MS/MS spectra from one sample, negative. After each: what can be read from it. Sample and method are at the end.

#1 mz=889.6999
815.6643 | 100 [C46H92N2O7P- (loss of C3H6O2)]
168.0430 | 43 [C4H11NO4P-]
816.6678 | 18
Call: [M+CH3COO]- of SM 42:1;O3, C47H95N2O7P. Observed at 1037 s. Collision energy 30.

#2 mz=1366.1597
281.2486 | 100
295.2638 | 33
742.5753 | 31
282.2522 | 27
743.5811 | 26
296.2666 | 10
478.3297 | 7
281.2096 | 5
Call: No confident match or formula. Observed at 1037 s. Collision energy 30.

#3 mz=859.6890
785.6542 | 100 [C45H90N2O6P- (loss of C3H6O2)]
168.0430 | 22 [C4H11NO4P-]
786.6575 | 16
Call: [M+CH3COO]- of SM 41:1;O2, C46H93N2O6P. Observed at 1037 s. Collision energy 30.

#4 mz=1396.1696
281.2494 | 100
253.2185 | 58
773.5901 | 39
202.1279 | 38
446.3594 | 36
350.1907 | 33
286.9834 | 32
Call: Unknown. Observed at 1037 s. Collision energy 30.

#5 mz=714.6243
654.6044 | 100 [C40H80NO5- (loss of C2H4O2)]
369.3369 | 16 [C23H45O3-]
655.6089 | 13
412.3793 | 9 [C25H50NO3-]
424.3793 | 8 [C26H50NO3-]
Call: Ion C42H84NO7-, likely [M+CH3COO]- of C40H81NO5; structure open. Class: Sphingolipids. Observed at 1037 s. Collision energy 30.

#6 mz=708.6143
648.5939 | 100 [C41H78NO4- (loss of C2H4O2)]
649.5979 | 16
406.3701 | 7 [C26H48NO2-]
335.3333 | 6
600.5732 | 5 [C40H74NO2-]
648.7336 | 4
381.3360 | 4
Call: [M+CH3COO]- of Cer 41:2;O3, C41H79NO4. Observed at 1040 s. Collision energy 30.

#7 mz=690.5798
654.6051 | 100 [C40H80NO5- (loss of HCl)]
655.6046 | 17
369.3381 | 11 [C23H45O3-]
412.3831 | 10
424.3821 | 7
326.7901 | 4
Call: [M+Cl]- of Cer 40:0;O4, C40H81NO5. Observed at 1040 s. Collision energy 30.

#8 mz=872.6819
812.6622 | 100 [C47H90NO9- (loss of C2H4O2)]
632.5985 | 86 [C41H78NO3-]
650.6094 | 47 [C41H80NO4-]
101.0243 | 46 [C4H5O3-]
119.0349 | 40 [C4H7O4-]
113.0243 | 23 [C5H5O3-]
813.6650 | 13
179.0562 | 13 [C6H11O6-]
408.3846 | 13 [C26H50NO2-]
633.6011 | 11
Call: Ion C49H94NO11-, likely [M+CH3COO]- of C47H91NO9; structure open. Observed at 1041 s. Collision energy 30.

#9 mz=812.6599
632.5987 | 100 [C41H78NO3-]
89.0242 | 63 [C3H5O3-]
101.0242 | 62 [C4H5O3-]
119.0348 | 53 [C4H7O4-]
650.6094 | 53 [C41H80NO4-]
812.6621 | 49 [C47H90NO9- precursor]
113.0243 | 33 [C5H5O3-]
408.3842 | 20 [C26H50NO2-]
266.2486 | 18 [C17H32NO-]
337.3474 | 15 [C23H45O-]
Call: [M-H]- of HexCer 41:1;O3, C47H91NO9. Observed at 1041 s. Collision energy 30.

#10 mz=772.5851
267.2329 | 100 [C17H31O2-]
325.3112 | 32 [C21H41O2-]
295.2641 | 27 [C19H35O2-]
772.5867 | 15 [C43H83NO8P- precursor]
297.2797 | 9 [C19H37O2-]
281.2481 | 7 [C18H33O2-]
268.2364 | 5
140.0116 | 4 [C2H7NO4P-]
Call: Head-group and chain ions give phosphatidylethanolamine: PE 17:1_21:0, C43H84NO8P, [M-H]-. Observed at 1043 s. Collision energy 30.

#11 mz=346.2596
59.0137 | 100 [C2H3O2-]
266.0389 | 11
155.0074 | 11
59.8912 | 10
71.9025 | 10
Call: The ion is C18H36NO5-. Observed at 1048 s. Collision energy 30.

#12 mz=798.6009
279.2329 | 100 [C18H31O2-]
339.3266 | 34 [C22H43O2-]
798.6015 | 9 [C45H85NO8P- precursor]
280.2366 | 5
536.3718 | 4 [C27H55NO7P-]
Call: [M-H]- of PE 18:2_22:0, C45H86NO8P (rule-based lipid annotation). Double-bond positions are not determined. Observed at 1049 s. Collision energy 30.

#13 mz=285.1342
59.0140 | 100 [C2H3O2-]
285.1341 | 51 [C14H21O6- precursor]
87.0089 | 35 [C3H3O3-]
Call: The ion is C14H21O6-. Observed at 1049 s. Collision energy 30.

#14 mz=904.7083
452.4109 | 100 [C28H54NO3-]
844.6886 | 67 [C48H94NO10- (loss of C2H4O2)]
119.0349 | 42 [C4H7O4-]
101.0242 | 39 [C4H5O3-]
682.6333 | 23 [C42H84NO5-]
113.0242 | 18 [C5H5O3-]
179.0561 | 17 [C6H11O6-]
845.6921 | 10
453.4149 | 10
143.0350 | 8 [C6H7O4-]
Call: Ion C50H98NO12-, likely [M+CH3COO]- of C48H95NO10; structure open. Observed at 1051 s. Collision energy 30.

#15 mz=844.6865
452.4110 | 100 [C28H54NO3-]
89.0243 | 45 [C3H5O3-]
101.0243 | 41 [C4H5O3-]
119.0349 | 38 [C4H7O4-]
113.0243 | 24 [C5H5O3-]
844.6892 | 23 [C48H94NO10- precursor]
682.6353 | 14 [C42H84NO5-]
351.3635 | 12 [C24H47O-]
397.3699 | 12
179.0563 | 11 [C6H11O6-]
Call: Ion C48H94NO10-, likely [M-H]- of C48H95NO10; structure open. Observed at 1051 s. Collision energy 30.

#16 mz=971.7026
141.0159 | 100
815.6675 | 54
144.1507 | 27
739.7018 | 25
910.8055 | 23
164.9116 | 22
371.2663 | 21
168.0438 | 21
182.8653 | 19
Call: No confident match or formula. Observed at 1054 s. Collision energy 30.

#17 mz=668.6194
668.6198 | 100 [C41H82NO5- precursor]
383.3531 | 27 [C24H47O3-]
426.3952 | 18 [C26H52NO3-]
438.3953 | 14 [C27H52NO3-]
337.3479 | 10 [C23H45O-]
253.2172 | 7 [C16H29O2-]
241.2175 | 6 [C15H29O2-]
382.3696 | 6 [C24H48NO2-]
270.2437 | 4 [C16H32NO2-]
408.3844 | 3 [C26H50NO2-]
Call: The ion is C41H82NO5-. Observed at 1060 s. Collision energy 30.

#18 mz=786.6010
281.2486 | 100 [C18H33O2-]
325.3112 | 34 [C21H41O2-]
786.6015 | 10 [C44H85NO8P- precursor]
282.2518 | 5
295.2639 | 4 [C19H35O2-]
Call: Level 3: PE 18:1_21:0 | C44H86NO8P | [M-H]-. Chain lengths come from the fragments; sn-positions and double-bond positions are open. Observed at 1063 s. Collision energy 30.

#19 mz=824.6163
305.2484 | 100 [C20H33O2-]
339.3262 | 35 [C22H43O2-]
824.6164 | 9 [C47H87NO8P- precursor]
306.2513 | 4
536.3748 | 4
140.0123 | 4 [C2H7NO4P-]
Call: Level 3: PE 20:3_22:0 | C47H88NO8P | [M-H]-. Double-bond positions are not determined. Observed at 1063 s. Collision energy 30.

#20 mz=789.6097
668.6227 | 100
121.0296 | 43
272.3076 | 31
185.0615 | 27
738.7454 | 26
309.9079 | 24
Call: No confident match or formula. Observed at 1063 s. Collision energy 30.

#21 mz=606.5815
606.5834 | 100 [C39H76NO3- precursor]
364.3584 | 94 [C24H46NO-]
223.2067 | 29 [C15H27O-]
576.5728 | 24 [C38H74NO2- (loss of CH2O)]
321.3164 | 23 [C22H41O-]
338.3431 | 22 [C22H44NO-]
249.2224 | 22 [C17H29O-]
574.5568 | 15 [C38H72NO2- (loss of CH4O)]
380.3536 | 15 [C24H46NO2-]
339.3261 | 14 [C22H43O2-]
Call: The ion is C39H76NO3-. Observed at 1064 s. Collision energy 30.

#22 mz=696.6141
636.5936 | 100 [C40H78NO4- (loss of C2H4O2)]
637.5972 | 15
394.3692 | 6 [C25H48NO2-]
588.5726 | 5 [C39H74NO2-]
Call: The ion is C42H82NO6-. Observed at 1070 s. Collision energy 30.

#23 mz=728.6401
668.6198 | 100 [C41H82NO5- (loss of C2H4O2)]
669.6234 | 15
383.3529 | 15 [C24H47O3-]
426.3950 | 9 [C26H52NO3-]
438.3950 | 8 [C27H52NO3-]
Call: Ion C43H86NO7-, likely [M+CH3COO]- of C41H83NO5; structure open. Observed at 1072 s. Collision energy 30.

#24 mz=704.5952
668.6204 | 100 [C41H82NO5- (loss of HCl)]
669.6242 | 18
383.3531 | 10 [C24H47O3-]
426.3958 | 8 [C26H52NO3-]
438.3988 | 7
Call: [M+Cl]- of Cer 41:0;O4, C41H83NO5. Observed at 1072 s. Collision energy 30.

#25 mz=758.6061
309.2798 | 100 [C20H37O2-]
281.2486 | 23 [C18H33O2-]
295.2641 | 22 [C19H35O2-]
758.6068 | 19 [C43H85NO7P- precursor]
466.3302 | 8 [C23H49NO6P-]
310.2833 | 7
448.3203 | 4 [C23H47NO5P-]
89.0242 | 4 [C3H5O3-]
668.6215 | 4
Call: The ion is C43H85NO7P-. Observed at 1073 s. Collision energy 30.

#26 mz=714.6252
668.6203 | 100 [C41H82NO5- (loss of CH2O2)]
383.3545 | 16 [C27H45N-•]
426.3922 | 14
669.6260 | 14
438.3984 | 9
267.2325 | 5 [C17H31O2-]
90.9480 | 4
497.1435 | 4
353.8283 | 4
Call: The ion is C42H84NO7-. Observed at 1073 s. Collision energy 30.

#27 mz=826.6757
646.6147 | 100 [C42H80NO3-]
89.0243 | 61 [C3H5O3-]
101.0243 | 60 [C4H5O3-]
119.0349 | 57 [C4H7O4-]
664.6258 | 52 [C42H82NO4-]
826.6777 | 46 [C48H92NO9- precursor]
113.0243 | 32 [C5H5O3-]
422.4002 | 16 [C27H52NO2-]
266.2487 | 15 [C17H32NO-]
351.3636 | 14 [C24H47O-]
Call: Ion C48H92NO9-, likely [M-H]- of C48H93NO9; structure open. Observed at 1074 s. Collision energy 30.

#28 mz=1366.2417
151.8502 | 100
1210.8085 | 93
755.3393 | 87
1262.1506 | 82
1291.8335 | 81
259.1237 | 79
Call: No annotation. Observed at 1074 s. Collision energy 30.

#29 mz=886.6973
826.6779 | 100 [C48H92NO9- (loss of C2H4O2)]
646.6146 | 85 [C42H80NO3-]
664.6254 | 45 [C42H82NO4-]
101.0243 | 44 [C4H5O3-]
119.0349 | 38 [C4H7O4-]
113.0243 | 21 [C5H5O3-]
827.6808 | 18
179.0561 | 14 [C6H11O6-]
647.6178 | 11
422.4005 | 11 [C27H52NO2-]
Call: Ion C50H96NO11-, likely [M+CH3COO]- of C48H93NO9; structure open. Observed at 1075 s. Collision energy 30.

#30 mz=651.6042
591.5828 | 100 [C38H75N2O2- (loss of C2H4O2)]
325.3227 | 21 [C20H41N2O-]
651.6129 | 19
592.5848 | 12
Call: Ion C40H79N2O4-, likely [M+CH3COO]- of C38H76N2O2; structure open. Observed at 1078 s. Collision energy 30.
Possible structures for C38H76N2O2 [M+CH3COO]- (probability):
CCCCCCCCCCCCCCCCCC(=O)NCCNC(=O)CCCCCCCCCCCCCCCCC, p=31%
something else, p=69%

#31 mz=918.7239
858.7040 | 100 [C49H96NO10- (loss of C2H4O2)]
466.4269 | 91 [C29H56NO3-]
438.3956 | 78 [C27H52NO3-]
119.0349 | 59 [C4H7O4-]
101.0243 | 58 [C4H5O3-]
113.0244 | 35 [C5H5O3-]
696.6523 | 29 [C43H86NO5-]
179.0567 | 22 [C6H11O6-]
859.7071 | 19
143.0354 | 11 [C6H7O4-]
Call: Ion C51H100NO12-, likely [M+CH3COO]- of C49H97NO10; structure open. Observed at 1080 s. Collision energy 30.

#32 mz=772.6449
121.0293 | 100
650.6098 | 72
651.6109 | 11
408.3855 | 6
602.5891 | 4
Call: Not annotated. Observed at 1086 s. Collision energy 30.

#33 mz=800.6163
281.2485 | 100 [C18H33O2-]
339.3265 | 32 [C22H43O2-]
800.6173 | 12 [C45H87NO8P- precursor]
309.2798 | 11 [C20H37O2-]
148.9524 | 6
295.2646 | 5 [C19H35O2-]
282.2519 | 5
311.2959 | 4 [C20H39O2-]
140.0116 | 4 [C2H7NO4P-]
Call: [M-H]- of PE 18:1_22:0, C45H88NO8P (rule-based lipid annotation). Observed at 1088 s. Collision energy 30.

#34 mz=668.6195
608.5988 | 100 [C39H78NO3- (loss of C2H4O2)]
364.3583 | 22 [C24H46NO-]
609.6021 | 14
576.5733 | 8 [C38H74NO2- (loss of C3H8O3)]
560.5778 | 7 [C38H74NO-]
321.3161 | 5 [C22H41O-]
Call: The ion is C41H82NO5-. Observed at 1090 s. Collision energy 30.

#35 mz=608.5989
608.5989 | 100 [C39H78NO3- precursor]
364.3584 | 57 [C24H46NO-]
576.5728 | 19 [C38H74NO2- (loss of CH4O)]
560.5778 | 16 [C38H74NO- (loss of CH4O2)]
321.3162 | 14 [C22H41O-]
380.3533 | 11 [C24H46NO2-]
225.2224 | 9 [C15H29O-]
339.3263 | 8 [C22H43O2-]
338.3429 | 4 [C22H44NO-]
365.3618 | 4
Call: The ion is C39H78NO3-. Observed at 1090 s. Collision energy 30.

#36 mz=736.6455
676.6258 | 100 [C43H82NO4- (loss of C2H4O2)]
677.6310 | 16
628.6042 | 6 [C42H78NO2-]
127.0405 | 5 [C6H7O3-]
254.2492 | 5 [C16H32NO-]
434.3989 | 5
658.6082 | 5
409.3696 | 4 [C26H49O3-]
Call: Ion C45H86NO6-, likely [M+CH3COO]- of C43H83NO4; structure open. Observed at 1090 s. Collision energy 30.

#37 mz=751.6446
709.6351 | 100 [C44H85O6- (loss of C2H2O)]
751.6459 | 87 [C46H87O7- precursor]
691.6247 | 24 [C44H83O5- (loss of C2H4O2)]
710.6396 | 14
579.5711 | 9 [C38H75O3-]
Call: The ion is C46H87O7-. Observed at 1091 s. Collision energy 30.

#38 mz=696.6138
650.6100 | 100 [C41H80NO4- (loss of CH2O2)]
651.6127 | 18
408.3828 | 7
636.6001 | 6
602.5863 | 6 [C40H76NO2- (loss of C2H6O4)]
337.3493 | 4
Call: The ion is C42H82NO6-. Observed at 1095 s. Collision energy 30.

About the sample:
Organism or sample type: Caenorhabditis elegans
Mass spectrometer: Thermo Orbitrap ID-X Tribrid
Genotype: wild type
Medium: NGM plates with OP50, 51 mM NaCl
Time: day 1 adult
Material: whole worms (day 1 adults)
Method: negative mode lipidomics, C18
Sample: sample source: C.Elegans tissue
Study: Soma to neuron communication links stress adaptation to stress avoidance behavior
